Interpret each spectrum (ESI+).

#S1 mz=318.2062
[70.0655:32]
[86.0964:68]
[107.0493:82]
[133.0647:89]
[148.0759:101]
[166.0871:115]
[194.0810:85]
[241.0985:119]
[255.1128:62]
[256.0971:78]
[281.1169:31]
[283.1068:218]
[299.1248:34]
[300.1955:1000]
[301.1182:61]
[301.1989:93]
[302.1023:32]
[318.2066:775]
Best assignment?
Ion formula C19H28NO3+; adduct and structure open. Confidence 0.99. Eluted at 3.2 min.
Assigned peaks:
318.2066 = precursor
300.1955 = C19H26NO2+ (H2O lost)
194.0810 = C10H12NO3+
166.0871 = C9H12NO2+
148.0759 = C9H10NO+
133.0647 = C9H9O+
107.0493 = C7H7O+
86.0964 = C5H12N+

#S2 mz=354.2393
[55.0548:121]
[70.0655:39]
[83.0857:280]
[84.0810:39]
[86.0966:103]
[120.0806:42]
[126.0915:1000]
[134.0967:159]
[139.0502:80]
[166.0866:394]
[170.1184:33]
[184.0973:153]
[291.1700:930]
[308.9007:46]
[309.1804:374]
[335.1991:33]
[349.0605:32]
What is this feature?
Ion formula C18H32N3O4+; adduct and structure open. Confidence 0.96. Eluted at 3.3 min.
Assigned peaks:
309.1804 = C16H25N2O4+ (C2H7N lost)
291.1700 = C16H23N2O3+ (C2H9NO lost)
184.0973 = C9H14NO3+
166.0866 = C9H12NO2+
139.0502 = C6H7N2O2+
134.0967 = C9H12N+
126.0915 = C7H12NO+
120.0806 = C8H10N+
86.0966 = C5H12N+
83.0857 = C6H11+
55.0548 = C4H7+

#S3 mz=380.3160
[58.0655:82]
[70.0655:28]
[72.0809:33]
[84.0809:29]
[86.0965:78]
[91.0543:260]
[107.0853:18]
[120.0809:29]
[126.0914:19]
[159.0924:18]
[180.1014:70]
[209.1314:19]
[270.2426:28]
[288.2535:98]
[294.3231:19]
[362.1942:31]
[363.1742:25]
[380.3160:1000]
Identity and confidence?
Ion formula C23H42NO3+; adduct and structure open. Confidence 0.99. Eluted at 3.3 min.
Assigned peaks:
380.3160 = precursor
288.2535 = C16H34NO3+ (C7H8 lost)
270.2426 = C16H32NO2+
180.1014 = C10H14NO2+
126.0914 = C7H12NO+
120.0809 = C8H10N+
107.0853 = C8H11+
91.0543 = C7H7+
86.0965 = C5H12N+
84.0809 = C5H10N+
72.0809 = C4H10N+
70.0655 = C4H8N+
58.0655 = C3H8N+

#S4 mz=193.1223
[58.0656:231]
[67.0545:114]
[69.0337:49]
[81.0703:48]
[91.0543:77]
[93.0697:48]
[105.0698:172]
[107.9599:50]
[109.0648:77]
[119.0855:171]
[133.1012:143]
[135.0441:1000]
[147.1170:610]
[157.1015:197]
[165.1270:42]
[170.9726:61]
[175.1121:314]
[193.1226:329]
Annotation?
Ion formula C12H17O2+; adduct and structure open. Confidence 1.00. Eluted at 3.4 min.
Assigned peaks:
193.1226 = precursor
175.1121 = C12H15O+ (H2O lost)
165.1270 = C11H17O+ (CO lost)
157.1015 = C12H13+ (2 H2O lost)
147.1170 = C11H15+ (CH2O2 lost)
135.0441 = C8H7O2+ (C4H10 lost)
133.1012 = C10H13+ (C2H4O2 lost)
119.0855 = C9H11+ (C3H6O2 lost)
109.0648 = C7H9O+ (C5H8O lost)
105.0698 = C8H9+ (C4H8O2 lost)
93.0697 = C7H9+
91.0543 = C7H7+
81.0703 = C6H9+
69.0337 = C4H5O+
67.0545 = C5H7+

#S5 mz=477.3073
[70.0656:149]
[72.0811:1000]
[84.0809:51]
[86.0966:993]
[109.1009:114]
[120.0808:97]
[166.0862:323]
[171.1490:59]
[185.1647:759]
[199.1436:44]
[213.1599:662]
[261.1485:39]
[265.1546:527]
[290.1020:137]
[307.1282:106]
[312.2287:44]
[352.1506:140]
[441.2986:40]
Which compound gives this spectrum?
Likely formula C25H40N4O5 ([M+H]+, ion C25H41N4O5+). Likely class: Polypeptides. Confidence 0.98. Eluted at 3.4 min.
Chance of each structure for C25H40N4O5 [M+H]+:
CCC(C)C(N)C(=O)NC(C(=O)NC(C(=O)NC(Cc1ccccc1)C(=O)O)C(C)C)C(C)C (in silico) (19%)
CC(C)CC(N)C(=O)NC(C(=O)NC(C(=O)NC(Cc1ccccc1)C(=O)O)C(C)C)C(C)C (in silico) (3%)
something else (78%)
Assigned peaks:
312.2287 = C16H30N3O3+
307.1282 = C15H19N2O5+
290.1020 = C15H16NO5+
265.1546 = C14H21N2O3+
213.1599 = C11H21N2O2+
199.1436 = C10H19N2O2+
185.1647 = C10H21N2O+
171.1490 = C9H19N2O+
166.0862 = C9H12NO2+
120.0808 = C8H10N+
109.1009 = C8H13+
86.0966 = C5H12N+
84.0809 = C5H10N+
72.0811 = C4H10N+
70.0656 = C4H8N+

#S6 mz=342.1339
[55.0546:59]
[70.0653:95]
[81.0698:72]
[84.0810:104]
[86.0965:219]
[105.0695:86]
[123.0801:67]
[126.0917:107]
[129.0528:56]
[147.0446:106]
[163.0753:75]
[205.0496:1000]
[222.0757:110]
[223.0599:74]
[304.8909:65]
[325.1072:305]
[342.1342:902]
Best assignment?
Formula only (level 4): ion C19H20NO5+; adduct uncertain. Eluted at 3.4 min.
Assigned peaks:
342.1342 = precursor
325.1072 = C19H17O5+ (NH3 lost)
223.0599 = C11H11O5+
222.0757 = C11H12NO4+
205.0496 = C11H9O4+
163.0753 = C10H11O2+
147.0446 = C9H7O2+
123.0801 = C8H11O+
105.0695 = C8H9+
81.0698 = C6H9+
55.0546 = C4H7+

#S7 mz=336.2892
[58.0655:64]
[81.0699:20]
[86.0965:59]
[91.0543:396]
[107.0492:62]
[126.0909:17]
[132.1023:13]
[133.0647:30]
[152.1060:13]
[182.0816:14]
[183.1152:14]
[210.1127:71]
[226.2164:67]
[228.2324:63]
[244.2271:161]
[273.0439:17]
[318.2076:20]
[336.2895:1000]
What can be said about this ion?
Likely formula C21H38NO2 ([M]+, ion C21H38NO2+). Likely class: Benzene and substituted derivatives. Confidence 0.91. Eluted at 3.4 min.
Chance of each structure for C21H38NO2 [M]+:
C[N+](C)(CCCCCCCCCCC(O)CO)Cc1ccccc1 (in silico) (19%)
something else (81%)
Assigned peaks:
336.2895 = precursor
244.2271 = C14H30NO2+ (C7H8 lost)
228.2324 = C14H30NO+
226.2164 = C14H28NO+
133.0647 = C9H9O+
126.0909 = C7H12NO+
107.0492 = C7H7O+
91.0543 = C7H7+
86.0965 = C5H12N+
81.0699 = C6H9+
58.0655 = C3H8N+

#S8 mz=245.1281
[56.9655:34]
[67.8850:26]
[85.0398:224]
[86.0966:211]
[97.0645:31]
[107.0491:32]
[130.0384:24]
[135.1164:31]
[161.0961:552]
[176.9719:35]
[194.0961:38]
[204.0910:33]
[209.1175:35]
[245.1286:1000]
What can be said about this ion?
Ion formula C14H17N2O2+; adduct and structure open. Confidence 0.99. Eluted at 3.4 min.
Assigned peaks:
245.1286 = precursor
161.0961 = C11H13O+ (C3H4N2O lost)
135.1164 = C10H15+
107.0491 = C7H7O+
97.0645 = C6H9O+
86.0966 = C5H12N+
85.0398 = C3H5N2O+

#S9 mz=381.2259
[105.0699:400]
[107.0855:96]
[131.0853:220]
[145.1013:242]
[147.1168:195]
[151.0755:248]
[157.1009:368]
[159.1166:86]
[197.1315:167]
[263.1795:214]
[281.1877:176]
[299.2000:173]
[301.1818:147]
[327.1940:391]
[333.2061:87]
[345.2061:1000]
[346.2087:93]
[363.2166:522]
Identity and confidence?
Ion formula probably C21H33O6+. Likely class: Steroids and steroid derivatives. Confidence 0.78. Eluted at 3.6 min.
Assigned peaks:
363.2166 = C21H31O5+ (H2O lost)
345.2061 = C21H29O4+ (2 H2O lost)
333.2061 = C20H29O4+ (CH4O2 lost)
327.1940 = C21H27O3+ (3 H2O lost)
299.2000 = C20H27O2+ (CH6O4 lost)
263.1795 = C20H23+
197.1315 = C15H17+
159.1166 = C12H15+
157.1009 = C12H13+
151.0755 = C9H11O2+
147.1168 = C11H15+
145.1013 = C11H13+
131.0853 = C10H11+
107.0855 = C8H11+
105.0699 = C8H9+

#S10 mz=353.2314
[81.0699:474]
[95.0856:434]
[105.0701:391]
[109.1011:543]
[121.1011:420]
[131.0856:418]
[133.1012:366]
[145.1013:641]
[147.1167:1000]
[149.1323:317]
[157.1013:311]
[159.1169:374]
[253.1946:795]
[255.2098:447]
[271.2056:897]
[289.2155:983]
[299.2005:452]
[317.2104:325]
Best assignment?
Ion formula C20H33O5+; adduct and structure open. Confidence 0.97. Eluted at 3.6 min.
Assigned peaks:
317.2104 = C20H29O3+ (2 H2O lost)
299.2005 = C20H27O2+ (3 H2O lost)
289.2155 = C19H29O2+ (CH2O2 + H2O lost)
271.2056 = C19H27O+ (CH6O4 lost)
255.2098 = C19H27+ (CH6O5 lost)
253.1946 = C19H25+
159.1169 = C12H15+
157.1013 = C12H13+
149.1323 = C11H17+
147.1167 = C11H15+
145.1013 = C11H13+
133.1012 = C10H13+
131.0856 = C10H11+
121.1011 = C9H13+
109.1011 = C8H13+
105.0701 = C8H9+
95.0856 = C7H11+
81.0699 = C6H9+

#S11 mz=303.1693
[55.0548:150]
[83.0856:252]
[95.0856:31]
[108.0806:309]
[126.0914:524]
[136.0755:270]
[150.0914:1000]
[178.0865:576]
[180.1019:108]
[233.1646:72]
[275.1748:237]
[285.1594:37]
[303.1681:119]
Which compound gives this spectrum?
Ion formula C17H23N2O3+; adduct and structure open. Confidence 0.99. Eluted at 3.7 min.
Assigned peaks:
303.1681 = precursor
275.1748 = C16H23N2O2+ (CO lost)
233.1646 = C14H21N2O+ (C3H2O2 lost)
180.1019 = C10H14NO2+
178.0865 = C10H12NO2+
150.0914 = C9H12NO+
136.0755 = C8H10NO+
126.0914 = C7H12NO+
108.0806 = C7H10N+
83.0856 = C6H11+
55.0548 = C4H7+

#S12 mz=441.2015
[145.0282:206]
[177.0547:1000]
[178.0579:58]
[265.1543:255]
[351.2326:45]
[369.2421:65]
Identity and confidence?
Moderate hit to Diferuloyl putrescine, c1cc(C=CC(=O)NCCCCNC(=O)C=Cc2ccc(O)c(OC)c2)cc(OC)c1O; C24H28N2O6 as [M+H]+. The formula is firmer than the structure. Belongs to Benzenoids / Phenols. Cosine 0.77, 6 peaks. Eluted at 3.8 min.
Assigned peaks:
265.1543 = C14H21N2O3+
177.0547 = C10H9O3+
145.0282 = C9H5O2+

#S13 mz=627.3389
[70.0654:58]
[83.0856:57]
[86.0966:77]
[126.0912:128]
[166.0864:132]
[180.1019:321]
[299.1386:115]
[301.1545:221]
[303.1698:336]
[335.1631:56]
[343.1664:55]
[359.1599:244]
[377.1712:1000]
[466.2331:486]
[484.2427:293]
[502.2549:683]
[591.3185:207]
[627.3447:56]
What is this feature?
Likely formula C33H46N4O8 ([M+H]+, ion C33H47N4O8+). Likely class: Tetrapyrroles and derivatives. Confidence 0.91. Eluted at 3.9 min.
Assigned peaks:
627.3447 = precursor
591.3185 = C33H43N4O6+ (2 H2O lost)
502.2549 = C26H36N3O7+
484.2427 = C26H34N3O6+
466.2331 = C26H32N3O5+
377.1712 = C19H25N2O6+
359.1599 = C19H23N2O5+
343.1664 = C19H23N2O4+
335.1631 = C22H23O3+
303.1698 = C17H23N2O3+
301.1545 = C17H21N2O3+
299.1386 = C17H19N2O3+
180.1019 = C10H14NO2+
166.0864 = C9H12NO2+
126.0912 = C7H12NO+
86.0966 = C5H12N+
83.0856 = C6H11+
70.0654 = C4H8N+

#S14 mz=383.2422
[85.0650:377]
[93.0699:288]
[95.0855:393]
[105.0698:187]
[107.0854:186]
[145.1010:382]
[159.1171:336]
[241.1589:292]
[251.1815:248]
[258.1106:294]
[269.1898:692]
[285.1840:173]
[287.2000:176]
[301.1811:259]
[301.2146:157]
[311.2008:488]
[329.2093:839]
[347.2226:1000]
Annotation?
Likely formula C21H34O6 ([M+H]+, ion C21H35O6+). Likely class: Steroids and steroid derivatives. Confidence 0.95. Eluted at 4.0 min.
Assigned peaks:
347.2226 = C21H31O4+ (2 H2O lost)
311.2008 = C21H27O2+ (H8O4 lost)
301.1811 = C19H25O3+ (C2H10O3 lost)
287.2000 = C19H27O2+ (C2H8O4 lost)
285.1840 = C19H25O2+ (C2H10O4 lost)
269.1898 = C19H25O+
258.1106 = C12H18O6+•
159.1171 = C12H15+
145.1010 = C11H13+
107.0854 = C8H11+
105.0698 = C8H9+
95.0855 = C7H11+
93.0699 = C7H9+
85.0650 = C5H9O+

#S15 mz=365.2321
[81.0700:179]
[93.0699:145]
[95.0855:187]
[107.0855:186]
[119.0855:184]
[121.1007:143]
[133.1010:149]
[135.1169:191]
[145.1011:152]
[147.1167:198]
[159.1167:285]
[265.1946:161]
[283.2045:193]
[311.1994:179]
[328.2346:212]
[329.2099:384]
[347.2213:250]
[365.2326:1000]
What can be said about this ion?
Likely formula C21H32O5 ([M+H]+, ion C21H33O5+). Confidence 0.72. Eluted at 4.1 min.
Chance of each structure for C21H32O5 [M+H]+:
Tetrahydrocortisone, CC12CCC(O)CC1CCC1C2C(=O)CC2(C)C1CCC2(O)C(=O)CO (28%)
CC12CC(=O)C3C(CCC4CC(O)CCC43C)C1CCC2C(O)C(=O)O (19%)
Tetrahydroaldosterone, CC12CCC(O)CC1CCC1C2C2CC3(C(O)O2)C(C(=O)CO)CCC13 (14%)
CC12CC(=O)C3C(CCC4CCCC(O)C43C)C1CCC2C(=O)C(O)O (9%)
CC(=O)C1(O)C(O)CC2C3CCC4CC(O)CCC4(C)C3C(=O)CC21C (4%)
something else (26%)
Assigned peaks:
365.2326 = precursor
347.2213 = C21H31O4+ (H2O lost)
329.2099 = C21H29O3+ (2 H2O lost)
311.1994 = C21H27O2+ (3 H2O lost)
283.2045 = C20H27O+ (CH6O4 lost)
265.1946 = C20H25+
159.1167 = C12H15+
147.1167 = C11H15+
145.1011 = C11H13+
135.1169 = C10H15+
133.1010 = C10H13+
121.1007 = C9H13+
119.0855 = C9H11+
107.0855 = C8H11+
95.0855 = C7H11+
93.0699 = C7H9+
81.0700 = C6H9+

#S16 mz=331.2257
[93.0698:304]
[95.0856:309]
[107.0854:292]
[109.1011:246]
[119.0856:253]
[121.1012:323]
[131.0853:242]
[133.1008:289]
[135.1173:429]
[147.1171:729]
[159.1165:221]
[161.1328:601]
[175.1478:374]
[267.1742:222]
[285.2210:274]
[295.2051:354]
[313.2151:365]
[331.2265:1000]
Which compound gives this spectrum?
Ion formula C21H31O3+; adduct and structure open. Likely class: Steroids and steroid derivatives. Confidence 0.99. Eluted at 4.1 min.
Assigned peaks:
331.2265 = precursor
313.2151 = C21H29O2+ (H2O lost)
295.2051 = C21H27O+ (2 H2O lost)
285.2210 = C20H29O+ (CH2O2 lost)
267.1742 = C19H23O+ (C2H8O2 lost)
175.1478 = C13H19+
161.1328 = C12H17+
159.1165 = C12H15+
147.1171 = C11H15+
135.1173 = C10H15+
133.1008 = C10H13+
131.0853 = C10H11+
121.1012 = C9H13+
119.0856 = C9H11+
109.1011 = C8H13+
107.0854 = C8H11+
95.0856 = C7H11+
93.0698 = C7H9+

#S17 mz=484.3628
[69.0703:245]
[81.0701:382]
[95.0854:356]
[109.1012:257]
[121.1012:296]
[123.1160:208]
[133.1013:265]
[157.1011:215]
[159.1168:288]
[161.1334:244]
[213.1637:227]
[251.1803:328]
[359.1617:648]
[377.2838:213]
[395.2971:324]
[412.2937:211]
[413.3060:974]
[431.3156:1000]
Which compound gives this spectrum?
Likely formula C27H46O6 ([M+NH4]+, ion C27H50NO6+). Likely class: Steroids and steroid derivatives. Confidence 0.97. Eluted at 4.1 min.
Chance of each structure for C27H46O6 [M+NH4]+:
CC(CCCC(C)C1CCC2C3C(O)C(O)C4CC(O)CCC4(C)C3CC(O)C12C)C(=O)O (9%)
phrygiasterol, CC(CCC1CC1CO)C1C(O)C(O)C2C1(C)CCC1C3(C)CCC(O)CC3C(O)CC12O (4%)
CC(CO)CC=CC(C)C1C(O)C(O)C2C1(C)CCC1C3(C)CCC(O)CC3C(O)CC12O (3%)
something else (84%)
Assigned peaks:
431.3156 = C27H43O4+ (2 H2O + NH3 lost)
413.3060 = C27H41O3+ (H9NO3 lost)
251.1803 = C19H23+
213.1637 = C16H21+
161.1334 = C12H17+
159.1168 = C12H15+
157.1011 = C12H13+
133.1013 = C10H13+
123.1160 = C9H15+
121.1012 = C9H13+
109.1012 = C8H13+
95.0854 = C7H11+
81.0701 = C6H9+
69.0703 = C5H9+

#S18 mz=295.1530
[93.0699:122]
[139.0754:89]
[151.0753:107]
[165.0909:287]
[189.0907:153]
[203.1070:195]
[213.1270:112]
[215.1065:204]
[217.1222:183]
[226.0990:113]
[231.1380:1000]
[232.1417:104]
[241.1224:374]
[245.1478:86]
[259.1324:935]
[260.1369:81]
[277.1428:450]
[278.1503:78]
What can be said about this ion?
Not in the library, but it fragments like Scalesin (C=C1C(=O)OC2C1CCC(=C)C1CCC(O)(CO)C12) offset by +30.0106 = +CH2O. (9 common, 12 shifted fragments) That gives C16H22O5 ([M+H]+). Treat the relationship as a lead only. Eluted at 4.1 min.
Assigned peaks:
277.1428 = C16H21O4+ (H2O lost)
259.1324 = C16H19O3+ (2 H2O lost)
241.1224 = C16H17O2+ (3 H2O lost)
231.1380 = C15H19O2+ (CH2O2 + H2O lost)
217.1222 = C14H17O2+ (C2H6O3 lost)
215.1065 = C14H15O2+ (C2H8O3 lost)
213.1270 = C15H17O+ (CH6O4 lost)
203.1070 = C13H15O2+ (C3H8O3 lost)
189.0907 = C12H13O2+
151.0753 = C9H11O2+

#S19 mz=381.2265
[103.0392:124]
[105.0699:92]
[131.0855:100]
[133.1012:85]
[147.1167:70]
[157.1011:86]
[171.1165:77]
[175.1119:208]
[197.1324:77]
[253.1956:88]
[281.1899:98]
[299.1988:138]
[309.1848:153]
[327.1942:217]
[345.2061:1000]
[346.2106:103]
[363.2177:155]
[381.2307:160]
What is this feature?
Ion formula probably C21H33O6+. Likely class: Steroids and steroid derivatives. Confidence 0.78. Eluted at 4.1 min.
Assigned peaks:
381.2307 = precursor
363.2177 = C21H31O5+ (H2O lost)
345.2061 = C21H29O4+ (2 H2O lost)
327.1942 = C21H27O3+ (3 H2O lost)
309.1848 = C21H25O2+ (H8O4 lost)
281.1899 = C20H25O+
253.1956 = C19H25+
197.1324 = C15H17+
175.1119 = C12H15O+
171.1165 = C13H15+
157.1011 = C12H13+
147.1167 = C11H15+
133.1012 = C10H13+
131.0855 = C10H11+
105.0699 = C8H9+
103.0392 = C4H7O3+

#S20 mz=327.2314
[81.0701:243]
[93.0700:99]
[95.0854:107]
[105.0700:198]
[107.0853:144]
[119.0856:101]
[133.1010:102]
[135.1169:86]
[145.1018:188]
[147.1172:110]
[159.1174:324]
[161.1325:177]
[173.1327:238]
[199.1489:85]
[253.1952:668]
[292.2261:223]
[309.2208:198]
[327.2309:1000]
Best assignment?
Ion formula C22H31O2+; adduct and structure open. Confidence 0.99. Eluted at 4.2 min.
Assigned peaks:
327.2309 = precursor
309.2208 = C22H29O+ (H2O lost)
253.1952 = C19H25+ (C3H6O2 lost)
199.1489 = C15H19+
173.1327 = C13H17+
161.1325 = C12H17+
159.1174 = C12H15+
147.1172 = C11H15+
145.1018 = C11H13+
135.1169 = C10H15+
133.1010 = C10H13+
119.0856 = C9H11+
107.0853 = C8H11+
105.0700 = C8H9+
95.0854 = C7H11+
93.0700 = C7H9+
81.0701 = C6H9+

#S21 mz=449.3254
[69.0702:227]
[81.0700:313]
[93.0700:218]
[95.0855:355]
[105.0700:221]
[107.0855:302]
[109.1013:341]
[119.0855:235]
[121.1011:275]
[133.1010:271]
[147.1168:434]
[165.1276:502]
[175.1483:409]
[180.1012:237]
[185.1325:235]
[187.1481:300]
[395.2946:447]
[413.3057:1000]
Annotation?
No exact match. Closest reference: cholic acid, CC(CCC(=O)O)C1CCC2C3C(O)CC4CC(O)CCC4(C)C3CC(O)C12C ([M+H-H2O]+ 391.2843), shifted by +58.0419 (+C3H6O). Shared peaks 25, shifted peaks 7. That gives C27H45O5+. The link is tentative. Eluted at 4.2 min.
Assigned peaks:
413.3057 = C27H41O3+ (2 H2O lost)
395.2946 = C27H39O2+ (3 H2O lost)
187.1481 = C14H19+
185.1325 = C14H17+
175.1483 = C13H19+
165.1276 = C11H17O+
147.1168 = C11H15+
133.1010 = C10H13+
121.1011 = C9H13+
119.0855 = C9H11+
109.1013 = C8H13+
107.0855 = C8H11+
105.0700 = C8H9+
95.0855 = C7H11+
93.0700 = C7H9+
81.0700 = C6H9+
69.0702 = C5H9+

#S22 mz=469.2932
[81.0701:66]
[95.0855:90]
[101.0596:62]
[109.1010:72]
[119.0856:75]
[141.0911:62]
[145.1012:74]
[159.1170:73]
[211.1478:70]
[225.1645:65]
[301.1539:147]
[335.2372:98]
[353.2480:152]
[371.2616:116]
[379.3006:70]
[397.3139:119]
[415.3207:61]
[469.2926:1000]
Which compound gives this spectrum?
Likely formula C27H42O5 ([M+Na]+, ion C27H42NaO5+). Confidence 0.92. Eluted at 4.2 min.
Assigned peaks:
469.2926 = precursor
353.2480 = C24H33O2+
335.2372 = C24H31O+
225.1645 = C17H21+
211.1478 = C16H19+
159.1170 = C12H15+
145.1012 = C11H13+
141.0911 = C8H13O2+
119.0856 = C9H11+
109.1010 = C8H13+
101.0596 = C5H9O2+
95.0855 = C7H11+
81.0701 = C6H9+

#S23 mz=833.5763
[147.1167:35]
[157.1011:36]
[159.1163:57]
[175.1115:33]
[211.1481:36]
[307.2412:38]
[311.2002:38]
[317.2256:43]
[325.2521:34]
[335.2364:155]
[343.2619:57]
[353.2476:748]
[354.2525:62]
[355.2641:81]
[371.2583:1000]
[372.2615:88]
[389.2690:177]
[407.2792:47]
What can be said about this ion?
Unassigned. Eluted at 4.3 min.

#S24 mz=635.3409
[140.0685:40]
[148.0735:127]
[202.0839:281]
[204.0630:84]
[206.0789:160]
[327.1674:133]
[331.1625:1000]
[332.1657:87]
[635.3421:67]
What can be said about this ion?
Unassigned. Eluted at 4.4 min.

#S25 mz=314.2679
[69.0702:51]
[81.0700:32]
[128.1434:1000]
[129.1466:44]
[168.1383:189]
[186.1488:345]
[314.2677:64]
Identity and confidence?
Ion formula C18H36NO3+; adduct and structure open. Confidence 0.99. Eluted at 4.5 min.
Assigned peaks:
314.2677 = precursor
186.1488 = C10H20NO2+
168.1383 = C10H18NO+
128.1434 = C8H18N+
69.0702 = C5H9+

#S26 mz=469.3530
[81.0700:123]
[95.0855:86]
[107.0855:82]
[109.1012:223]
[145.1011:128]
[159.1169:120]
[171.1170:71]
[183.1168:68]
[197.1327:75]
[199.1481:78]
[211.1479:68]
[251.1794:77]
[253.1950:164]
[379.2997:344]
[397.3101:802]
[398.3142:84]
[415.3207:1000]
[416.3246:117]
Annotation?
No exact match. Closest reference: 5beta-Bufol, CC(CCCC(C)(O)CO)C1CCC2C3C(O)CC4CC(O)CCC4(C)C3CC(O)C12C ([M+H]+ 453.3575), shifted by +15.9949 (+O). 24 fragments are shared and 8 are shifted. So [M+H]+ of C27H48O6. The link is tentative. Eluted at 4.5 min.
Assigned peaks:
415.3207 = C27H43O3+ (3 H2O lost)
397.3101 = C27H41O2+ (H8O4 lost)
379.2997 = C27H39O+ (H10O5 lost)
253.1950 = C19H25+
211.1479 = C16H19+
199.1481 = C15H19+
171.1170 = C13H15+
159.1169 = C12H15+
145.1011 = C11H13+
109.1012 = C8H13+
107.0855 = C8H11+
95.0855 = C7H11+

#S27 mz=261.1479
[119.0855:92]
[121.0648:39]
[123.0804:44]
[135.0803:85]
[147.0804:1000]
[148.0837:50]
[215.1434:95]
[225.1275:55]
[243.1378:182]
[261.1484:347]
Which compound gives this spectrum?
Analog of 5-Methylmellein (Cc1ccc(O)c2c1CC(C)OC2=O); mass difference +68.0626, +C5H8. 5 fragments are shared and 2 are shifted. Ion C16H21O3+, neutral C16H20O3. The scaffold is a hypothesis. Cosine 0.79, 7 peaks. Eluted at 4.5 min.
Assigned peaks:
261.1484 = precursor
243.1378 = C16H19O2+ (H2O lost)
215.1434 = C15H19O+ (CH2O2 lost)
147.0804 = C10H11O+
123.0804 = C8H11O+
119.0855 = C9H11+

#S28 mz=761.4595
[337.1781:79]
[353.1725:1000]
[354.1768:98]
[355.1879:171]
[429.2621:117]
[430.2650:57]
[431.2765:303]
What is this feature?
Unknown. Eluted at 4.6 min.

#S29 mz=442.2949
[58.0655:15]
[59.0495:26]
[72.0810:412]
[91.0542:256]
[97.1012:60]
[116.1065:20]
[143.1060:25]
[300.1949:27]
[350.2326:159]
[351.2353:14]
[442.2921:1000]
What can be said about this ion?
Unknown. Eluted at 4.6 min.

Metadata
Organism: Rattus norvegicus
Mass spectrometer: maXis
Study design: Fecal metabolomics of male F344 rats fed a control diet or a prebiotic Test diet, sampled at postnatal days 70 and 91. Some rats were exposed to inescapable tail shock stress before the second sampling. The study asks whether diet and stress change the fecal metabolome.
Material: feces
Method: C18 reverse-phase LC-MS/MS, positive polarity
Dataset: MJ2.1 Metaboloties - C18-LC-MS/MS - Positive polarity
Tags: MJ2.1 metabolites
Repository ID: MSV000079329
